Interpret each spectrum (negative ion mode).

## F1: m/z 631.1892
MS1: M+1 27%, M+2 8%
71.013 16 C3H3O2-
72.993 9 C2HO3-
85.029 38 C4H5O2-
89.024 6 C3H5O3-
95.013 17 C5H3O2-
107.050 5 C7H7O-
113.024 100 C5H5O3-
115.003 6 C4H3O4-
133.014 14 C4H5O5-
151.039 52 C8H7O3-
175.024 28 C6H7O6-
193.035 6 C6H9O7-
279.123 19 C15H19O5-
455.155 33 C21H27O11- (loss of C6H8O6)
631.187 5 C27H35O17- precursor
Interpretation: The ion is C27H35O17-. tR 8.1 min. Energy setting: 35.

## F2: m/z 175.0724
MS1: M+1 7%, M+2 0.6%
68.995 3
73.040 9 C2H5N2O- (loss of C4H6O3)
88.040 100 C3H6NO2- (loss of C3H5NO2)
101.072 7 C4H9N2O- (loss of C2H2O3)
145.061 24 C5H9N2O3- (loss of CH2O)
156.944 4
Interpretation: C6H11N2O4-; most likely C6H12N2O4 as [M-H]-. No structure assigned. Likely class: Carboxylic acids and derivatives. tR 8.6 min. Energy setting: 35.
Candidates for C6H12N2O4 [M-H]-, with the chance of each: H-ser-ala-oh, CC(NC(=O)C(N)CO)C(=O)O, p=47%; other, p=53%

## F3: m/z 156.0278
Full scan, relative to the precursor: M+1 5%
59.013 39 C2H3O2- (loss of C2H4NNaO2)
60.017 10
74.024 100 C2H4NO2- (loss of C2H3NaO2)
Interpretation: The ion is C4H7NNaO4-. This ion alone may not settle the call. tR 8.3 min. Energy setting: 35.

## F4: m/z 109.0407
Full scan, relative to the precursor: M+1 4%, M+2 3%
40.921 66
41.998 94 CNO- (loss of C4H5N)
67.030 100 C3H3N2- (loss of C2H2O)
Interpretation: C5H5N2O-; most likely C5H6N2O as [M-H]-. No structure assigned. tR 8.5 min. Energy setting: 35.
Candidates for C5H6N2O [M-H]-, with the chance of each: 1-Acetylimidazole, CC(=O)n1ccnc1, p=37%; other, p=63%

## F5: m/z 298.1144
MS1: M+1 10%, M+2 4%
59.013 5 C2H3O2-
74.024 44 C2H4NO2-
118.050 100 C4H8NO3- (loss of C6H12O6)
Interpretation: The ion is C10H20NO9-. tR 8.2 min. Energy setting: 35.

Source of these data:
Sample origin: Homo sapiens
MS platform: Thermo Orbitrap Fusion Lumos Tribrid
Treatment: CD19 CAR T cell therapy
Time: day 28 after CAR T infusion
Clinical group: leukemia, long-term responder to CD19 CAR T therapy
Material: bone marrow serum
Method: HILIC negative
This injection: sample source: Bone marrow serum
Project: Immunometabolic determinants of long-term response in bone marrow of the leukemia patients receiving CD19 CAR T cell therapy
